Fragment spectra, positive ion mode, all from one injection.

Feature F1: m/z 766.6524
766.6545	100	precursor
264.2686	12	C18H34N+
586.5917	7	C40H76NO+
604.6073	4
236.2368	3	C16H30N+
588.6028	2
184.0752	2	C12H10NO+
250.2543	1
282.2798	1	C18H36NO+
252.2701	1
764.2301	1
581.5287	1
574.6021	1
736.5444	1
Annotation: Ion C46H88NO7+, likely [M+H-H2O]+ of C46H89NO8; structure open. Estimated probability 0.94. Observed at 475 s.

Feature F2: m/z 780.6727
780.6682	100	precursor
264.2675	11	C18H34N+
600.6047	7	C41H78NO+
250.2537	4	C17H32N+
721.4756	4
618.6129	3
184.0732	3	C9H12O4+•
602.6222	3	C41H80NO+
264.2907	2
282.2873	2
737.5334	1
588.6041	1
588.6453	1	C41H82N+
745.6279	1
Annotation: Ion C47H90NO7+, likely [M+H-H2O]+ of C47H91NO8; structure open. Estimated probability 0.93. Observed at 489 s.

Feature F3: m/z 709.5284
709.5278	100	precursor
650.4518	33	C35H66NNaO6P+
526.4608	17
485.3673	2
146.9808	2
184.0729	1
Annotation: Lipid SM 33:2;O2 (C38H75N2O6P, [M+Na]+); chains and positions are not fixed. Estimated probability 1.00. Observed at 296 s.

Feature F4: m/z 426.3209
355.2626	100	C24H35O2+
373.2735	50	C24H37O3+
426.3209	38	precursor
391.2804	8
337.2517	7	C24H33O+
319.2434	4
213.1640	3	C16H21+
245.1527	3
147.1162	2	C11H15+
409.2917	2
159.1172	2	C12H15+
187.1467	2
Annotation: cholic acid, C24H40O5, [M+NH4]+, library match (level 2). SMILES CC(CCC(=O)O)C1CCC2C3C(O)CC4CC(O)CCC4(C)C3CC(O)C12C. Class: Lipids and lipid-like molecules > Steroids and steroid derivatives. Observed at 28 s.

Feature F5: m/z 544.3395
544.3392	100	precursor
184.0734	41	C5H15NO4P+
526.3278	15	C28H49NO6P+
104.1087	10
125.0007	3	C2H6O4P+
86.0981	2
542.6197	2
258.1095	1
166.0621	1
485.2561	1
Annotation: Ion formula C28H51NO7P+; adduct and structure open. Likely class: Glycerophospholipids. Estimated probability 1.00. Observed at 81 s.

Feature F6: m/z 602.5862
602.5839	100	precursor
236.2377	23	C16H30N+
262.2526	14	C18H32N+
584.5791	12	C40H74NO+
264.2695	5	C18H34N+
254.2483	5	C16H32NO+
224.2369	2	C15H30N+
282.2726	2
280.2677	2
600.6590	1
250.2576	1
262.2813	1
572.5856	1
Annotation: Ion formula C40H76NO2+; adduct and structure open. Likely class: Sphingolipids. Estimated probability 0.99. Observed at 482 s.

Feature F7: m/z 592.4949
557.4547	100	C36H61O4+
575.4689	81	C36H63O5+
592.4885	48	precursor
539.4495	18
403.3585	17	C27H47O2+
279.2322	8	C18H31O2+
575.5043	7
125.0953	6	C8H13O+
387.3683	6
547.4333	5	C34H59O5+
97.1021	5	C7H13+
163.1496	4
389.3455	3
209.1555	3
Annotation: Ion C36H66NO5+, likely [M+NH4]+ of C36H62O5; structure open. Estimated probability 0.90. Observed at 172 s.

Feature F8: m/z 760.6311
760.6223	100
184.0730	67	C5H15NO4P+
86.0982	11
198.0853	5
185.0744	3
758.1772	2
758.2057	2
185.0848	2
Annotation: Ion formula C42H87N3O6P+; adduct and structure open. Estimated probability 0.95. Observed at 306 s.

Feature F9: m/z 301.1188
255.1125	100	C15H15N2O2+
301.1180	70	precursor
227.1167	21	C14H15N2O+
283.1072	11	C16H15N2O3+
240.0896	10
212.0958	7
199.1223	6	C13H15N2+
241.0982	6	C14H13N2O2+
210.0902	6
211.0875	5	C13H11N2O+
227.0810	4	C13H11N2O2+
257.1275	4
184.1042	4
182.0947	3
Annotation: Ion formula C16H17N2O4+; adduct and structure open. Possibly formed in the source. Estimated probability 1.00. Observed at 22 s.

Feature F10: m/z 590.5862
590.5846	100	precursor
236.2363	32	C16H30N+
250.2532	14	C17H32N+
572.5739	8	C39H74NO+
254.2491	5
264.2680	3	C18H34N+
224.2374	3	C15H30N+
268.2624	2	C17H34NO+
560.5764	2	C38H74NO+
370.3542	1
354.3714	1
238.2500	1
282.2770	1
371.3642	1
Annotation: Ion formula C39H76NO2+; adduct and structure open. Likely class: Sphingolipids. Estimated probability 0.99. Observed at 495 s.

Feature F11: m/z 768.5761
579.5354	100	C37H71O4+
768.5770	72	precursor
627.5248	21
184.0730	10
751.5511	7	C40H80O10P+
626.5259	3
Annotation: [M+NH4]+ of PG 34:0, C40H79O10P (rule-based lipid annotation). Observed at 383 s.

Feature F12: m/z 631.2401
631.2396	100	precursor
299.1390	38	C17H19N2O3+
513.2122	22
613.2285	13	C33H33N4O8+
244.9552	9
512.2088	8	C31H30NO6+
315.0982	7	C16H15N2O5+
571.2226	7
549.0486	6
268.9971	6
490.9613	5
385.0640	5
466.9091	5
426.1635	5	C19H26N2O9+•
Annotation: Ion formula C33H35N4O9+; adduct and structure open. Another ion of the same compound would help confirm this. Estimated probability 0.91. Observed at 23 s.

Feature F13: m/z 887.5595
627.5355	100	C41H71O4+
887.5606	42	precursor
341.3055	13	C21H41O3+
605.5397	3
583.3309	3
269.2256	2
Annotation: Ion C47H84O13P+, likely [M+H]+ of C47H83O13P; structure open. Likely class: Glycerophospholipids. Estimated probability 0.93. Observed at 355 s.

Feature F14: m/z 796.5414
796.5436	100	precursor
613.4820	11
737.4679	11
711.5426	4
184.0727	2
465.2366	2	C23H39NaO6P+
652.4719	2	C37H67NO6P+
502.3491	1
146.9807	1	C2H5NaO4P+
591.5051	1
737.5201	1
749.5490	1
738.5521	1
Annotation: Lipid PC 34:2;O (C42H80NO9P, [M+Na]+); chains and positions are not fixed. Estimated probability 0.96. Observed at 328 s.

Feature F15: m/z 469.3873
433.3669	100	C28H49O3+
415.3552	99	C28H47O2+
469.3884	92	precursor
291.2348	23
367.3587	18	C24H47O2+
451.3796	13	C28H51O4+
309.2330	10
397.3448	9	C28H45O+
349.3475	8	C24H45O+
391.3634	8
303.2683	7
387.3636	6	C27H47O+
167.1436	6	C11H19O+
263.2380	5	C18H31O+
Annotation: Ion C28H53O5+, likely [M+H]+ of C28H52O5; structure open. Estimated probability 0.84. Observed at 93 s.

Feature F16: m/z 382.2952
382.2960	100	precursor
347.2581	73	C22H35O3+
329.2464	41	C22H33O2+
301.2498	27
319.2636	25	C21H35O2+
283.2431	15	C21H31+
287.2376	14	C20H31O+
303.2486	14
253.2134	14
305.2416	11
263.2086	11
365.1902	10
365.2747	9
273.2602	8
Annotation: Ion formula C22H40NO4+; adduct and structure open. Estimated probability 0.96. Observed at 49 s.

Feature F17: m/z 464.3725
223.1681	100	C14H23O2+
447.3488	68	C28H47O4+
464.3705	35	precursor
429.3362	31	C28H45O3+
205.1580	29	C14H21O+
411.3263	22	C28H43O2+
163.1485	22	C12H19+
187.1481	12	C14H19+
153.0910	7	C9H13O2+
323.2353	6
149.0937	6
121.1004	6	C9H13+
393.3183	5
107.0861	4	C8H11+
Annotation: Ion formula probably C28H50NO4+. Estimated probability 0.81. Observed at 101 s.

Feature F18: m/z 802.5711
802.5786	100	precursor
385.2738	41	C25H37O3+
418.3087	17
184.0736	16	C5H15NO4P+
661.5549	10	C45H73O3+
198.0865	5
508.2786	5
320.3349	5
418.3338	3
185.0799	3
354.2803	1
579.5529	1
784.5880	1
742.5186	1
Annotation: Ion formula C47H81NO7P+; adduct and structure open. Likely class: Glycerophospholipids. Estimated probability 0.99. Observed at 433 s.

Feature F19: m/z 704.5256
184.0735	100	C5H15NO4P+
185.0764	18
686.5677	3
125.0003	2
Annotation: Level 3: PC 30:1 | C38H74NO8P | [M+H]+. Observed at 342 s.

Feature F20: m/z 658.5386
658.5400	100	precursor
337.2774	86	C24H35N+•
339.2900	81	C21H39O3+
623.5021	80	C41H67O4+
641.5139	75	C41H69O5+
269.2279	21
361.2715	15
287.2393	14
359.2527	13
285.2229	12
203.1765	10
593.3679	9
145.1021	7
243.2086	5
Annotation: Ion formula C41H72NO5+; adduct and structure open. Likely class: Glycerolipids. Estimated probability 1.00. Observed at 434 s.

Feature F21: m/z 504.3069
363.2897	100	C23H39O3+
486.2989	39	C25H45NO6P+
332.2988	25
315.2812	10
62.0642	9
445.2744	8
135.1148	7
124.0135	4
Annotation: Level 3: LPE 20:3 | C25H46NO7P | [M+H]+. Observed at 99 s.

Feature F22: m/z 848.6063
830.5978	100	C45H84NO12+
506.4932	98	C33H64NO2+
789.5013	22
250.2512	21
184.0732	19	C9H12O4+•
524.5032	17	C33H66NO3+
665.5068	13
488.4810	12	C33H62NO+
668.5441	4	C39H74NO7+
730.5327	3
264.2672	3
751.5381	3
238.2522	3
476.4731	2
Annotation: Ion C45H86NO13+, likely [M+H]+ of C45H85NO13; structure open. Likely class: Sphingolipids. Estimated probability 0.99. Observed at 331 s.

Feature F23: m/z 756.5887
756.5890	100	precursor
337.2730	38	C21H37O3+
420.3223	21	C22H47NO4P+
615.5713	9	C41H75O3+
494.3466	2
322.3472	2	C22H44N+
339.2922	2
365.2942	1
184.0730	1
754.1811	1
597.5863	1
632.6166	1
460.2786	1
Annotation: Ion C43H83NO7P+, likely [M+H]+ of C43H82NO7P; structure open. Likely class: Glycerophospholipids. Estimated probability 0.98. Observed at 470 s.

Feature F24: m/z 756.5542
756.5537	100	precursor
184.0740	42	C5H15NO4P+
754.1580	5
125.0004	2	C2H6O4P+
494.3239	1
86.0986	1
Annotation: Lipid: PC 34:3 (C42H78NO8P, [M+H]+). Observed at 340 s.

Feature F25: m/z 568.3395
568.3395	100	precursor
184.0736	26	C5H15NO4P+
550.3293	10	C30H49NO6P+
104.1085	6
566.5452	2
125.0006	1	C2H6O4P+
509.2548	1
86.0979	1
258.1117	1	C15H16NO3+
Annotation: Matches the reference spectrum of LPC 22:6: C30H50NO7P, ion [M+H]+. (lysophosphatidylcholine). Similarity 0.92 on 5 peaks. Observed at 79 s.

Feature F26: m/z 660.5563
339.2887	100	C21H39O3+
660.5577	71	precursor
643.5253	35
625.5214	27	C41H69O4+
287.2366	17	C20H31O+
361.2748	16	C23H37O3+
269.2233	7
337.2823	7
259.2417	7	C19H31+
287.2628	5
107.0865	4
361.3011	3
189.1649	3
203.1929	2
Annotation: Lipid: DG 18:1_20:4 (C41H70O5, [M+NH4]+). Observed at 457 s.

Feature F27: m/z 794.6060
794.6024	100	precursor
184.0736	22	C5H15NO4P+
653.5479	19
735.5536	1
792.0647	1
554.3566	1
125.0004	1
Annotation: Level 3: PC O-38:5 | C46H84NO7P | [M+H]+. Observed at 418 s.

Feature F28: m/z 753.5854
753.5867	100	precursor
694.5135	31	C38H74NNaO6P+
570.5229	17
184.0729	4
601.5275	1
580.5295	1
478.3279	1
146.9815	1
Annotation: Lipid SM 36:1;O2 (C41H83N2O6P, [M+Na]+); chains and positions are not fixed. Estimated probability 0.95. Observed at 391 s.

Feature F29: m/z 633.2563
633.2545	100	precursor
333.1443	14	C17H21N2O5+
301.1174	13	C16H17N2O4+
299.1394	12	C17H19N2O3+
315.1332	5	C17H19N2O4+
615.2456	4	C33H35N4O8+
283.1074	3	C16H15N2O3+
255.1126	3	C15H15N2O2+
303.1351	2	C16H19N2O4+
597.2385	2
443.1422	2
319.1274	2	C16H19N2O5+
425.1325	2	C22H21N2O7+
317.1147	1
Annotation: Ion C33H37N4O9+, likely [M+H]+ of C33H36N4O9; structure open. Likely class: Tetrapyrroles and derivatives. Estimated probability 0.92. Observed at 24 s.

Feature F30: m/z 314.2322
314.2327	100	precursor
85.0293	19	C4H5O2+
255.1576	11
297.1209	7
285.1161	5
279.1929	4
149.0140	3
60.0795	3
153.1250	3
261.1831	2
254.1440	2
227.1162	2
240.0873	2
213.0699	2
Annotation: CAR 10:1, C17H31NO4, [M+H]+; acylcarnitine by its class-specific fragments. Observed at 28 s.

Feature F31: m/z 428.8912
428.8910	100	precursor
318.9215	64
208.9527	53	C3H8Cl2O4P+
98.9852	49
75.0016	4
80.9756	2
Annotation: Ion C9H16Cl6O4P+, likely [M+H]+ of C9H15Cl6O4P; structure open. Likely class: Organic phosphoric acids and derivatives. Estimated probability 1.00. Observed at 49 s.
Possible structures for C9H15Cl6O4P [M+H]+ (probability): Tris(1,3-dichloro-2-propyl) phosphate, O=P(OC(CCl)CCl)(OC(CCl)CCl)OC(CCl)CCl (0.11) | not listed (0.89)

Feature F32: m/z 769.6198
184.0732	100	C5H15NO4P+
580.5376	44
628.5259	23
185.0756	13
186.0784	11
627.5228	9	C36H72N2O4P+
626.5205	5
339.2905	5	C21H39O3+
625.5221	4
628.5626	3
579.5350	3
125.0019	3
767.1498	3
Annotation: Formula only (level 4): ion C44H86N2O6P+; adduct uncertain. Observed at 385 s.

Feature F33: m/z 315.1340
315.1344	100	precursor
255.1127	35	C15H15N2O2+
269.1278	26	C16H17N2O2+
297.1233	26	C17H17N2O3+
227.1163	23
287.1369	15
253.1326	8	C16H17N2O+
199.1209	6
240.0900	6	C14H12N2O2+•
252.1020	6	C16H14NO2+
182.0958	5	C13H12N+
212.0946	5	C13H12N2O+•
237.0994	5	C12H15NO4+•
210.0893	5	C11H14O4+•
Annotation: Ion formula C17H19N2O4+; adduct and structure open. Likely class: Tetrapyrroles and derivatives. Possibly formed in the source. Estimated probability 1.00. Observed at 22 s.

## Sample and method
Species named by the depositors: Homo sapiens/Rattus norvegicus
Study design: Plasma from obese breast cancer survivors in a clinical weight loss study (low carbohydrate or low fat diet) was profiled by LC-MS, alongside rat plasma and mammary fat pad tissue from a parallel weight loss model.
Sample metadata: method: QTOF positive mode
Project: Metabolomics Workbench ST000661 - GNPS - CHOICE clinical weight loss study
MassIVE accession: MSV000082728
